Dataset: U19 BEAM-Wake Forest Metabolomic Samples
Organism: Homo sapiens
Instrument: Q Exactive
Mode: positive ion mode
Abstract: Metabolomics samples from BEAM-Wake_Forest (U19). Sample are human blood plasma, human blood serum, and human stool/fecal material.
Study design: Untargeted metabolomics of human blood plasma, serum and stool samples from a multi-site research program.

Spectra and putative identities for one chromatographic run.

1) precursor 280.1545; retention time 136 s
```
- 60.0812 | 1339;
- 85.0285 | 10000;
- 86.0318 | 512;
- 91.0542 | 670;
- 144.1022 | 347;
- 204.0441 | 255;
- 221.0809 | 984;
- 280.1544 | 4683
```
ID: [M]+, C15H22NO4, C[N+](C)(C)CC(CC(=O)O)OC(=O)Cc1ccccc1, Phenylacetyl-carnitine [level 2].
Annotated peaks: m/z 280.1544 precursor; m/z 221.0809 C12H13O4+ (loss of C3H9N); m/z 144.1022 C7H14NO2+; m/z 91.0542 C7H7+ benzyl/tropylium; m/z 85.0285 C4H5O2+ acylcarnitine marker; m/z 60.0812 C3H10N+ protonated trimethylamine

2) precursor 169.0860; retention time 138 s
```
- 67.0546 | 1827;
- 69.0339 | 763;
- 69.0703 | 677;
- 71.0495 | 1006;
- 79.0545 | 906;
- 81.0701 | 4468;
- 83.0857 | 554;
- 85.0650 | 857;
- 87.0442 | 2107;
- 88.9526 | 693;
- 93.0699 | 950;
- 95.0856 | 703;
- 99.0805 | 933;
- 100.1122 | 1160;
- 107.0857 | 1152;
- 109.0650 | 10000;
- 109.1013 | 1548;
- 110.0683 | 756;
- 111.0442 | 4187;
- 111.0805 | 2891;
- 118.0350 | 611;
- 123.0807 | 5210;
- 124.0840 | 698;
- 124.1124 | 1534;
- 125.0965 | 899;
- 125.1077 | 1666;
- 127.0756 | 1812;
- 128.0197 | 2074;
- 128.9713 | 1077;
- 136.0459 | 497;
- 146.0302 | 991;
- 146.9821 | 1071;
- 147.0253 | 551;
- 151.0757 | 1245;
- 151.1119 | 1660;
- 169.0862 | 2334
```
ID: Ion C9H13O3+, likely [M+H]+ of C9H12O3; structure open. (p = 0.86).
Annotated peaks: m/z 169.0862 precursor; m/z 151.0757 C9H11O2+ (loss of H2O); m/z 127.0756 C7H11O2+ (loss of C2H2O); m/z 125.0965 C8H13O+ (loss of CO2); m/z 123.0807 C8H11O+ (loss of CH2O2); m/z 111.0805 C7H11O+ (loss of C2H2O2); m/z 111.0442 C6H7O2+ (loss of C3H6O); m/z 109.0650 C7H9O+ (loss of C2H4O2); m/z 107.0857 C8H11+ (loss of CH2O3); m/z 99.0805 C6H11O+ (loss of C3H2O2); m/z 95.0856 C7H11+ (loss of C2H2O3); m/z 93.0699 C7H9+ (loss of C2H4O3); m/z 87.0442 C4H7O2+ (loss of C5H6O); m/z 85.0650 C5H9O+ (loss of C4H4O2); m/z 83.0857 C6H11+ (loss of C3H2O3); m/z 81.0701 C6H9+ (loss of C3H4O3); m/z 79.0545 C6H7+ (loss of C3H6O3); m/z 71.0495 C4H7O+ (loss of C5H6O2); m/z 69.0703 C5H9+; m/z 69.0339 C4H5O+; m/z 67.0546 C5H7+

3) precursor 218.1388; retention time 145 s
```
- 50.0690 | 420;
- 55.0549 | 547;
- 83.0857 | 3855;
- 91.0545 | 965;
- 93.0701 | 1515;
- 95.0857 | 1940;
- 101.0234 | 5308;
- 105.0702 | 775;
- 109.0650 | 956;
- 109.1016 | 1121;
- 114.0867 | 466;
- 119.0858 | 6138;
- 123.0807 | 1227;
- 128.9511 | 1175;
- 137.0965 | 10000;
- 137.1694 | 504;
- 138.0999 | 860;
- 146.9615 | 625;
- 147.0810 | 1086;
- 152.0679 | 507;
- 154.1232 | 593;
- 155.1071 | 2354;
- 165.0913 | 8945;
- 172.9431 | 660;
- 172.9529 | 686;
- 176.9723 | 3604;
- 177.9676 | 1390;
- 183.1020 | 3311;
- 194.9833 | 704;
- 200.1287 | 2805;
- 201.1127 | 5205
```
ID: Composition C10H20NO4+; not identified further. (p = 1.00).
Annotated peaks: m/z 201.1127 C10H17O4+ (loss of NH3); m/z 200.1287 C10H18NO3+ (loss of H2O); m/z 183.1020 C10H15O3+ (loss of H2O + NH3); m/z 165.0913 C10H13O2+ (loss of 2 H2O + NH3); m/z 155.1071 C9H15O2+ (loss of CH5NO2); m/z 154.1232 C9H16NO+ (loss of CH2O2 + H2O); m/z 147.0810 C10H11O+ (loss of H9NO3); m/z 137.0965 C9H13O+ (loss of CH7NO3); m/z 123.0807 C8H11O+ (loss of C2H9NO3); m/z 119.0858 C9H11+ (loss of CH9NO4); m/z 109.1016 C8H13+; m/z 109.0650 C7H9O+; m/z 105.0702 C8H9+; m/z 101.0234 C4H5O3+; m/z 95.0857 C7H11+; m/z 93.0701 C7H9+; m/z 91.0545 C7H7+; m/z 83.0857 C6H11+; m/z 55.0549 C4H7+

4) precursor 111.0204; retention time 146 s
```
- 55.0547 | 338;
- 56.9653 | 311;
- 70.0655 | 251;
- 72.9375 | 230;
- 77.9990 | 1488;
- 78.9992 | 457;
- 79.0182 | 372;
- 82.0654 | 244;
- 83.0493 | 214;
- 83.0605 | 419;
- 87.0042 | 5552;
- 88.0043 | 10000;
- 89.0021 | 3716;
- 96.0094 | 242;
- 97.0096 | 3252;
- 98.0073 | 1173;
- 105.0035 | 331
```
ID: No confident match or formula.

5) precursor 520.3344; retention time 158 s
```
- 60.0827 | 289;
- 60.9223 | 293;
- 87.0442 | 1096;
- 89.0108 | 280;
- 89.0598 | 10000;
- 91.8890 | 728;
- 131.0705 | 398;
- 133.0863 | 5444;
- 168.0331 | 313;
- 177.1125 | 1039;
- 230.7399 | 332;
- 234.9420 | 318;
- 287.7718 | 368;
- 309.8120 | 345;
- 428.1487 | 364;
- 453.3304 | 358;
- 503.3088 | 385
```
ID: Level 3: C22H46O12 | [M+NH4]+ | undecaethylene glycol or isomer | OCCOCCOCCOCCOCCOCCOCCOCCOCCOCCOCCO. Belongs to Organooxygen compounds.
Annotated peaks: m/z 177.1125 C8H17O4+; m/z 133.0863 C6H13O3+; m/z 131.0705 C6H11O3+; m/z 89.0598 C4H9O2+; m/z 87.0442 C4H7O2+

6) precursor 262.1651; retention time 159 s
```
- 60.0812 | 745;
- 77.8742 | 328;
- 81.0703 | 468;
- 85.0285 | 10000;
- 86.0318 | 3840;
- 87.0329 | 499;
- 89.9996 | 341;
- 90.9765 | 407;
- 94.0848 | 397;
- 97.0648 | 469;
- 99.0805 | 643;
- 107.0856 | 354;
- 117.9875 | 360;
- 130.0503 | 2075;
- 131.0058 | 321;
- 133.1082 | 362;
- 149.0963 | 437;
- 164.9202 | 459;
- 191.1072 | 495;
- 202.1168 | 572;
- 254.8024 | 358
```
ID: Fragments are those of a acylcarnitine. Mass fits CAR 5:0;O, C12H23NO5, as [M+H]+.
Annotated peaks: m/z 191.1072 C12H15O2+ (loss of H9NO3); m/z 149.0963 C10H13O+; m/z 130.0503 C5H8NO3+; m/z 99.0805 C6H11O+; m/z 97.0648 C6H9O+; m/z 85.0285 C4H5O2+; m/z 81.0703 C6H9+; m/z 60.0812 C3H10N+

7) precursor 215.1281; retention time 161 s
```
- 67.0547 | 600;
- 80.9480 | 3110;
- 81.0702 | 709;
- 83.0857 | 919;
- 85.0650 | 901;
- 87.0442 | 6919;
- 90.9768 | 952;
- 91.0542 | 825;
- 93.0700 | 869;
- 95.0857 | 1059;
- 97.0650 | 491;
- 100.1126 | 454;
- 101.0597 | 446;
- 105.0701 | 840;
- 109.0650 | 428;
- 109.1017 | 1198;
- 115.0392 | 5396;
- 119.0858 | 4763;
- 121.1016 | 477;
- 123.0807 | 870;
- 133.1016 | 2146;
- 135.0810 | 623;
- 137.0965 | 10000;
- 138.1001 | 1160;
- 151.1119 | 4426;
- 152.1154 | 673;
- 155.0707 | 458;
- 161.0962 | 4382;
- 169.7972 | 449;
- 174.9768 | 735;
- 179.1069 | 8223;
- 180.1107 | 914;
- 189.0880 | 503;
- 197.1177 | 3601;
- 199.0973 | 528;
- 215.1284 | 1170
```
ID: Composition C11H19O4+; not identified further. (p = 0.99).
Annotated peaks: m/z 215.1284 precursor; m/z 199.0973 C10H15O4+ (loss of CH4); m/z 197.1177 C11H17O3+ (loss of H2O); m/z 179.1069 C11H15O2+ (loss of 2 H2O); m/z 161.0962 C11H13O+ (loss of 3 H2O); m/z 155.0707 C8H11O3+ (loss of C3H8O); m/z 151.1119 C10H15O+ (loss of CH2O2 + H2O); m/z 137.0965 C9H13O+ (loss of C2H6O3); m/z 135.0810 C9H11O+ (loss of C2H8O3); m/z 133.1016 C10H13+ (loss of CH6O4); m/z 123.0807 C8H11O+ (loss of C3H8O3); m/z 121.1016 C9H13+ (loss of C2H6O4); m/z 119.0858 C9H11+ (loss of C2H8O4); m/z 115.0392 C5H7O3+; m/z 109.1017 C8H13+; m/z 109.0650 C7H9O+; m/z 105.0701 C8H9+; m/z 101.0597 C5H9O2+; m/z 97.0650 C6H9O+; m/z 95.0857 C7H11+; m/z 93.0700 C7H9+; m/z 91.0542 C7H7+; m/z 87.0442 C4H7O2+; m/z 85.0650 C5H9O+; m/z 83.0857 C6H11+; m/z 81.0702 C6H9+; m/z 67.0547 C5H7+

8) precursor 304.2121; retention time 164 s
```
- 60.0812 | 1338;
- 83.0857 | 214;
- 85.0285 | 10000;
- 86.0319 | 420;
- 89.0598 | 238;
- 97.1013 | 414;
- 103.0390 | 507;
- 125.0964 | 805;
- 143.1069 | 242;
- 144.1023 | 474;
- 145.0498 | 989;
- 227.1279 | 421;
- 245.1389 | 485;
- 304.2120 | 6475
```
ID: Level 3: CAR 8:0;O | C15H29NO5 | [M+H]+.
Annotated peaks: m/z 304.2120 precursor; m/z 245.1389 C12H21O5+ (loss of C3H9N); m/z 227.1279 C12H19O4+ (loss of C3H11NO); m/z 145.0498 C6H9O4+; m/z 144.1023 C7H14NO2+; m/z 125.0964 C8H13O+; m/z 103.0390 C4H7O3+; m/z 97.1013 C7H13+; m/z 85.0285 C4H5O2+; m/z 60.0812 C3H10N+
